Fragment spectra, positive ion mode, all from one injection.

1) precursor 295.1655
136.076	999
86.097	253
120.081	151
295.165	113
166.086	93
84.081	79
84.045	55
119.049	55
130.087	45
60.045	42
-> Neutral formula C15H22N2O4 ([M+H]+); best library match H-Tyr-Leu-OH, SMILES c1cc(O)ccc1CC(N)C(=O)NC(CC(C)C)C(=O)O. Regioisomers cannot be ruled out by MS2. (Organic acids and derivatives / Carboxylic acids and derivatives). It comes off at 1.3 min.
Peaks: 295.165 C15H23N2O4+ precursor; 166.086 C9H12NO2+; 136.076 C8H10NO+; 130.087 C6H12NO2+; 120.081 C8H10N+; 119.049 C8H7O+; 86.097 C5H12N+; 84.081 C5H10N+; 84.045 C4H6NO+

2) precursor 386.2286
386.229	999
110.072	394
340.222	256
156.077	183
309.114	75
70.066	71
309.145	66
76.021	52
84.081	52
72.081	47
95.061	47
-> Tentative composition C18H32N3O6+. Likely class: Carboxylic acids and derivatives. (p = 0.89). It comes off at 1.4 min.
Peaks: 386.229 C18H32N3O6+ precursor; 340.222 C17H30N3O4+; 309.145 C15H21N2O5+; 156.077 C6H10N3O2+; 110.072 C5H8N3+; 95.061 C5H7N2+; 84.081 C5H10N+; 72.081 C4H10N+; 70.066 C4H8N+

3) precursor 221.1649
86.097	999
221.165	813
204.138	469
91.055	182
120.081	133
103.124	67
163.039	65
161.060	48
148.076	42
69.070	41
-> Ion C13H21N2O+, likely [M+H]+ of C13H20N2O; structure open. Likely class: Benzene and substituted derivatives. (p = 0.99). It comes off at 1.5 min.
Peaks: 221.165 C13H21N2O+ precursor; 204.138 C13H18NO+; 148.076 C9H10NO+; 120.081 C8H10N+; 103.124 C5H15N2+; 91.055 C7H7+; 86.097 C5H12N+; 69.070 C5H9+
Possible structures for C13H20N2O [M+H]+ (probability): N-(5-aminopentyl)-2-phenylacetamide, NCCCCCNC(=O)Cc1ccccc1 (in silico): 0.23; other: 0.77

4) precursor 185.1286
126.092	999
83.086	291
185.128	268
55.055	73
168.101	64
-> Ion formula C9H17N2O2+; adduct and structure open. (p = 0.94). It comes off at 1.5 min.
Peaks: 185.128 C9H17N2O2+ precursor; 168.101 C9H14NO2+; 126.092 C7H12NO+; 83.086 C6H11+; 55.055 C4H7+

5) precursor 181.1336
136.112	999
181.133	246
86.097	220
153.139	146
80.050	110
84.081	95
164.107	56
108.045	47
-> Ion formula C10H17N2O+; adduct and structure open. (p = 0.99). It comes off at 1.5 min.
Peaks: 181.133 C10H17N2O+ precursor; 164.107 C10H14NO+; 153.139 C9H17N2+; 136.112 C9H14N+; 108.045 C6H6NO+; 86.097 C5H12N+; 84.081 C5H10N+; 80.050 C5H6N+

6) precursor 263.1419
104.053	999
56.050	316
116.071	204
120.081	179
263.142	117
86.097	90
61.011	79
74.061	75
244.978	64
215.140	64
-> Ion C11H23N2O3S+, likely [M+H]+ of C11H22N2O3S; structure open. Likely class: Carboxylic acids and derivatives. (p = 0.96). It comes off at 1.6 min.
Peaks: 263.142 C11H23N2O3S+ precursor; 215.140 C10H19N2O3+; 120.081 C8H10N+; 116.071 C5H10NO2+; 104.053 C4H10NS+; 86.097 C5H12N+; 74.061 C3H8NO+; 61.011 C2H5S+; 56.050 C3H6N+
Possible structures for C11H22N2O3S [M+H]+ (probability): methionylisoleucine, CCC(C)C(NC(=O)C(N)CCSC)C(=O)O: 0.30; Met-Leu, CSCCC(N)C(=O)NC(CC(C)C)C(=O)O: 0.17; other: 0.53

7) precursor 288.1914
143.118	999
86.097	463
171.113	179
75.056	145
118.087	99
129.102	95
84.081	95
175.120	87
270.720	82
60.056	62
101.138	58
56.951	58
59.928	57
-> Ion C13H26N3O4+, likely [M+H]+ of C13H25N3O4; structure open. (p = 0.96). It comes off at 1.6 min.
Peaks: 171.113 C8H15N2O2+; 143.118 C7H15N2O+; 129.102 C6H13N2O+; 118.087 C5H12NO2+; 86.097 C5H12N+; 84.081 C5H10N+; 75.056 C2H7N2O+
Possible structures for C13H25N3O4 [M+H]+ (probability): Gly-Ile-Val, CCC(C)C(NC(=O)CN)C(=O)NC(C(=O)O)C(C)C: 0.23; Gly-Leu-Val, CC(C)CC(NC(=O)CN)C(=O)NC(C(=O)O)C(C)C: 0.07; other: 0.70

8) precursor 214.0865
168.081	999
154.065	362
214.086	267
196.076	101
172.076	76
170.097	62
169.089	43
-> Ion formula C13H12NO2+; adduct and structure open. (p = 1.00). It comes off at 1.7 min.
Peaks: 214.086 C13H12NO2+ precursor; 196.076 C13H10NO+; 172.076 C11H10NO+; 170.097 C12H12N+; 168.081 C12H10N+; 154.065 C11H8N+

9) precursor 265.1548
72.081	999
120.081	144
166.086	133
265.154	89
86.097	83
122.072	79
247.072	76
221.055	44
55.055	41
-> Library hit: Valylphenylalanine; C14H20N2O3; [M+H]+; CC(C)C(N)C(=O)NC(Cc1ccccc1)C(=O)O. It comes off at 1.8 min.
Peaks: 265.154 C14H21N2O3+ precursor; 166.086 C9H12NO2+ (piece *NC(Cc1ccccc1)C(=O)O); 120.081 C8H10N+ phenylalanine immonium; 86.097 C5H12N+; 72.081 C4H10N+ valine immonium; 55.055 C4H7+

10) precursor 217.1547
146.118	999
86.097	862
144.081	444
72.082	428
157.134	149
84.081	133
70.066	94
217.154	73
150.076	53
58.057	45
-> Ion C10H21N2O3+, likely [M+H]+ of C10H20N2O3; structure open. (p = 0.96). It comes off at 1.9 min.
Peaks: 217.154 C10H21N2O3+ precursor; 157.134 C8H17N2O+; 146.118 C7H16NO2+; 86.097 C5H12N+; 84.081 C5H10N+; 72.082 C4H10N+; 70.066 C4H8N+

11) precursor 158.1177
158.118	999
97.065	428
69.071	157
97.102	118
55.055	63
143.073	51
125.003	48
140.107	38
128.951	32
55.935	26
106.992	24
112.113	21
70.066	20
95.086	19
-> Ion formula C8H16NO2+; adduct and structure open. (p = 1.00). It comes off at 1.9 min.
Peaks: 158.118 C8H16NO2+ precursor; 140.107 C8H14NO+; 112.113 C7H14N+; 97.102 C7H13+; 97.065 C6H9O+; 95.086 C7H11+; 70.066 C4H8N+; 69.071 C5H9+; 55.055 C4H7+

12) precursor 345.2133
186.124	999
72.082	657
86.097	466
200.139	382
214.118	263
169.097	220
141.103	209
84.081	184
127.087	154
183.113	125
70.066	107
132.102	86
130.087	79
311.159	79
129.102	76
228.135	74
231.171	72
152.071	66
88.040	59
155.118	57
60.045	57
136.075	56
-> Ion C15H29N4O5+, likely [M+H]+ of C15H28N4O5; structure open. (p = 0.98). It comes off at 1.9 min.
Peaks: 231.171 C11H23N2O3+; 228.135 C10H18N3O3+; 200.139 C9H18N3O2+; 186.124 C8H16N3O2+; 183.113 C9H15N2O2+; 169.097 C8H13N2O2+; 155.118 C8H15N2O+; 152.071 C8H10NO2+; 141.103 C7H13N2O+; 132.102 C6H14NO2+; 130.087 C6H12NO2+; 129.102 C6H13N2O+; 127.087 C6H11N2O+; 88.040 C3H6NO2+; 86.097 C5H12N+; 84.081 C5H10N+; 72.082 C4H10N+; 70.066 C4H8N+; 60.045 C2H6NO+
Possible structures for C15H28N4O5 [M+H]+ (probability): Asn-Val-Ile, CCC(C)C(NC(=O)C(NC(=O)C(N)CC(N)=O)C(C)C)C(=O)O: 0.11; Asn-Val-Leu, CC(C)CC(NC(=O)C(NC(=O)C(N)CC(N)=O)C(C)C)C(=O)O: 0.05; other: 0.84

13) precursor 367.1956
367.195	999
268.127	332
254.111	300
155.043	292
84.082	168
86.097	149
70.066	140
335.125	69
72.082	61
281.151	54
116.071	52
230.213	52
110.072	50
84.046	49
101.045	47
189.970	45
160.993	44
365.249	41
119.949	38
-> Ion C15H28N4NaO5+, likely [M+Na]+ of C15H28N4O5; structure open. (p = 0.94). It comes off at 1.9 min.
Peaks: 367.195 C15H28N4NaO5+ precursor; 281.151 C14H21N2O4+; 268.127 C10H19N3NaO4+; 254.111 C9H17N3NaO4+; 230.213 C13H28NO2+; 155.043 C4H8N2NaO3+; 116.071 C5H10NO2+; 110.072 C5H8N3+; 86.097 C5H12N+; 84.082 C5H10N+; 84.046 C4H6NO+; 72.082 C4H10N+; 70.066 C4H8N+

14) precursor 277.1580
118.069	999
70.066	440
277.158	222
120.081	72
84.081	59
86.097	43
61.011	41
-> Ion C12H25N2O3S+, likely [M+H]+ of C12H24N2O3S; structure open. Likely class: Carboxylic acids and derivatives. (p = 0.99). It comes off at 2.0 min.
Peaks: 277.158 C12H25N2O3S+ precursor; 120.081 C8H10N+; 118.069 C5H12NS+; 86.097 C5H12N+; 84.081 C5H10N+; 70.066 C4H8N+; 61.011 C2H5S+

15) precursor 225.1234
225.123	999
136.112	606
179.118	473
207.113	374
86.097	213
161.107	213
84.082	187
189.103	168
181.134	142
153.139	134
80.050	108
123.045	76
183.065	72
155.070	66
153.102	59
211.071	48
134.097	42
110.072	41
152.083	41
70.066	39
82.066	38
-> Ion formula C11H17N2O3+; adduct and structure open. (p = 0.99). It comes off at 2.0 min.
Peaks: 225.123 C11H17N2O3+ precursor; 207.113 C11H15N2O2+; 189.103 C11H13N2O+; 181.134 C10H17N2O+; 179.118 C10H15N2O+; 161.107 C10H13N2+; 155.070 C8H11O3+; 153.139 C9H17N2+; 153.102 C8H13N2O+; 136.112 C9H14N+; 134.097 C9H12N+; 123.045 C7H7O2+; 86.097 C5H12N+; 84.082 C5H10N+; 82.066 C5H8N+; 80.050 C5H6N+; 70.066 C4H8N+

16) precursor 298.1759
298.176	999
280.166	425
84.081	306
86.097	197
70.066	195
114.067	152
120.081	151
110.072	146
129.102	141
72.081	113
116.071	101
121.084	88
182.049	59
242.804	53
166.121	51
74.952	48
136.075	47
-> Tentative composition C14H24N3O4+. (p = 0.85). It comes off at 2.0 min.
Peaks: 298.176 C14H24N3O4+ precursor; 280.166 C14H22N3O3+; 136.075 C8H10NO+; 129.102 C6H13N2O+; 120.081 C8H10N+; 116.071 C5H10NO2+; 114.067 C4H8N3O+; 110.072 C5H8N3+; 86.097 C5H12N+; 84.081 C5H10N+; 72.081 C4H10N+; 70.066 C4H8N+

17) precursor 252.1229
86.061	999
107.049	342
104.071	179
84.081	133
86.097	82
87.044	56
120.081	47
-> Ion formula C13H18NO4+; adduct and structure open. Likely class: Carboxylic acids and derivatives. (p = 1.00). It comes off at 2.0 min.
Peaks: 120.081 C8H10N+; 107.049 C7H7O+; 104.071 C4H10NO2+; 87.044 C4H7O2+; 86.097 C5H12N+; 86.061 C4H8NO+; 84.081 C5H10N+

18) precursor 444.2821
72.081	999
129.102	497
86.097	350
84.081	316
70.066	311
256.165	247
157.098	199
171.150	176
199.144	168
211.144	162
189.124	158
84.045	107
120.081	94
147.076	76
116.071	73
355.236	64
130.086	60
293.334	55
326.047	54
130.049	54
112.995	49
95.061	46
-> Ion C20H38N5O6+, likely [M+H]+ of C20H37N5O6; structure open. (p = 0.94). It comes off at 2.1 min.
Peaks: 256.165 C12H22N3O3+; 211.144 C11H19N2O2+; 199.144 C10H19N2O2+; 189.124 C8H17N2O3+; 171.150 C9H19N2O+; 157.098 C7H13N2O2+; 130.086 C6H12NO2+; 130.049 C5H8NO3+; 129.102 C6H13N2O+; 120.081 C8H10N+; 116.071 C5H10NO2+; 95.061 C5H7N2+; 86.097 C5H12N+; 84.081 C5H10N+; 84.045 C4H6NO+; 72.081 C4H10N+; 70.066 C4H8N+
Possible structures for C20H37N5O6 [M+H]+ (probability): CC(NC(=O)C(NC(=O)C(NC(=O)C(NC(=O)CN)C(C)C)C(C)C)C(C)C)C(=O)O (in silico): 0.12; CC(NC(=O)C(NC(=O)C(NC(=O)CN)C(C)C)C(C)C)C(=O)NC(C(=O)O)C(C)C (in silico): 0.03; other: 0.85

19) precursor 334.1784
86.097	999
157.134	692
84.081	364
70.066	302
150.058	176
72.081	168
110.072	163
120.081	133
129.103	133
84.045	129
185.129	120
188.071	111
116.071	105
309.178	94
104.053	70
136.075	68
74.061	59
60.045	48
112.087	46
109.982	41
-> Ion C14H28N3O4S+, likely [M+H]+ of C14H27N3O4S; structure open. (p = 0.98). It comes off at 2.1 min.
Peaks: 185.129 C9H17N2O2+; 157.134 C8H17N2O+; 150.058 C5H12NO2S+; 136.075 C8H10NO+; 129.103 C6H13N2O+; 120.081 C8H10N+; 116.071 C5H10NO2+; 112.087 C5H10N3+; 110.072 C5H8N3+; 104.053 C4H10NS+; 86.097 C5H12N+; 84.081 C5H10N+; 84.045 C4H6NO+; 74.061 C3H8NO+; 72.081 C4H10N+; 70.066 C4H8N+; 60.045 C2H6NO+
Possible structures for C14H27N3O4S [M+H]+ (probability): Ala-Ile-Met, CCC(C)C(NC(=O)C(C)N)C(=O)NC(CCSC)C(=O)O: 0.30; Ala-Leu-Met, CSCCC(NC(=O)C(CC(C)C)NC(=O)C(C)N)C(=O)O: 0.08; other: 0.62

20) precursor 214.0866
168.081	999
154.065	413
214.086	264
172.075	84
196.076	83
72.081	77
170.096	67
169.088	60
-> Ion formula C13H12NO2+; adduct and structure open. (p = 1.00). It comes off at 2.1 min.
Peaks: 214.086 C13H12NO2+ precursor; 196.076 C13H10NO+; 172.075 C11H10NO+; 170.096 C12H12N+; 168.081 C12H10N+; 154.065 C11H8N+

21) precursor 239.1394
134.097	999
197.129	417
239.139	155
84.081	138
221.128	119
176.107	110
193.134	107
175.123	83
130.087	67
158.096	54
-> Ion C12H19N2O3+, likely [M+H]+ of C12H18N2O3; structure open. Likely class: Carboxylic acids and derivatives. (p = 1.00). It comes off at 2.1 min.
Peaks: 239.139 C12H19N2O3+ precursor; 221.128 C12H17N2O2+; 197.129 C10H17N2O2+; 193.134 C11H17N2O+; 176.107 C11H14NO+; 175.123 C11H15N2+; 158.096 C11H12N+; 134.097 C9H12N+; 130.087 C6H12NO2+; 84.081 C5H10N+
Possible structures for C12H18N2O3 [M+H]+ (probability): CC(=O)NC(CCCCn1cccc1)C(=O)O (in silico): 0.13; CC(=O)c1cccn1CCCCC(N)C(=O)O (in silico): 0.06; other: 0.81

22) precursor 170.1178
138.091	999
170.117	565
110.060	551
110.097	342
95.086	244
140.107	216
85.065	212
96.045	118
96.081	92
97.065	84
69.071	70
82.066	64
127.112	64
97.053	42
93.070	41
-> Ion formula C9H16NO2+; adduct and structure open. (p = 1.00). It comes off at 2.1 min.
Peaks: 170.117 C9H16NO2+ precursor; 140.107 C8H14NO+; 138.091 C8H12NO+; 127.112 C8H15O+; 110.097 C7H12N+; 110.060 C6H8NO+; 97.065 C6H9O+; 96.081 C6H10N+; 96.045 C5H6NO+; 95.086 C7H11+; 93.070 C7H9+; 85.065 C5H9O+; 82.066 C5H8N+; 69.071 C5H9+

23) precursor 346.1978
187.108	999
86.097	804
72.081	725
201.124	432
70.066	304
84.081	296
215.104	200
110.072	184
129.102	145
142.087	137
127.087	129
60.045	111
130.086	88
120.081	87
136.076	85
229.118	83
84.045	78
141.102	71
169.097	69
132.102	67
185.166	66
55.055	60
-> Ion C15H28N3O6+, likely [M+H]+ of C15H27N3O6; structure open. (p = 0.96). It comes off at 2.1 min.
Peaks: 215.104 C9H15N2O4+; 201.124 C9H17N2O3+; 187.108 C8H15N2O3+; 185.166 C10H21N2O+; 169.097 C8H13N2O2+; 142.087 C7H12NO2+; 141.102 C7H13N2O+; 136.076 C8H10NO+; 132.102 C6H14NO2+; 130.086 C6H12NO2+; 129.102 C6H13N2O+; 127.087 C6H11N2O+; 120.081 C8H10N+; 110.072 C5H8N3+; 86.097 C5H12N+; 84.081 C5H10N+; 84.045 C4H6NO+; 72.081 C4H10N+; 70.066 C4H8N+; 60.045 C2H6NO+; 55.055 C4H7+
Possible structures for C15H27N3O6 [M+H]+ (probability): Val-Asp-Ile, CCC(C)C(NC(=O)C(CC(=O)O)NC(=O)C(N)C(C)C)C(=O)O: 0.09; Val-Asp-Leu, CC(C)CC(NC(=O)C(CC(=O)O)NC(=O)C(N)C(C)C)C(=O)O: 0.07; other: 0.84

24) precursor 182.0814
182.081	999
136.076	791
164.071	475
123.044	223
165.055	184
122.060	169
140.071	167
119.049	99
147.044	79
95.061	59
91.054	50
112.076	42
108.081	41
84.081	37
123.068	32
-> Ion C9H12NO3+, likely [M+H]+ of C9H11NO3; structure open. (p = 0.93). It comes off at 2.1 min.
Peaks: 182.081 C9H12NO3+ precursor; 165.055 C9H9O3+; 164.071 C9H10NO2+; 147.044 C9H7O2+; 140.071 C7H10NO2+; 136.076 C8H10NO+; 123.044 C7H7O2+; 122.060 C7H8NO+; 119.049 C8H7O+; 112.076 C6H10NO+; 108.081 C7H10N+; 91.054 C7H7+; 84.081 C5H10N+

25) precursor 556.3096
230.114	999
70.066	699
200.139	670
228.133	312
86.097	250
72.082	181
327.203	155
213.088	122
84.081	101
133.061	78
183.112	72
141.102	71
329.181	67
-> Ion C24H42N7O8+, likely [M+H]+ of C24H41N7O8; structure open. (p = 0.96). It comes off at 2.1 min.
Peaks: 230.114 C9H16N3O4+; 228.133 C8H16N6O2+•; 213.088 C9H13N2O4+; 200.139 C9H18N3O2+; 141.102 C7H13N2O+; 133.061 C4H9N2O3+; 86.097 C5H12N+; 84.081 C5H10N+; 72.082 C4H10N+; 70.066 C4H8N+
Possible structures for C24H41N7O8 [M+H]+ (probability): CCC(C)C(NC(=O)C(N)CC(N)=O)C(=O)NC(C(=O)N1CCCC1C(=O)NC(CC(N)=O)C(=O)O)C(C)C (in silico): 0.12; CC(C)CC(NC(=O)C(N)CC(N)=O)C(=O)NC(C(=O)N1CCCC1C(=O)NC(CC(N)=O)C(=O)O)C(C)C (in silico): 0.03; other: 0.85

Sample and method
Species: Homo sapiens
MS platform: Q Exactive
Sample metadata: time: visit T1; treatment: anti-inflammatory diet; method: C18 reverse phase, ESI positive, Q Exactive; extract: methanol-water (1:1); clinical group: rheumatoid arthritis; material: feces
Study: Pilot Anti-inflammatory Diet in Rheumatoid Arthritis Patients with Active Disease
Keywords: rheumatoid arthritis, diet
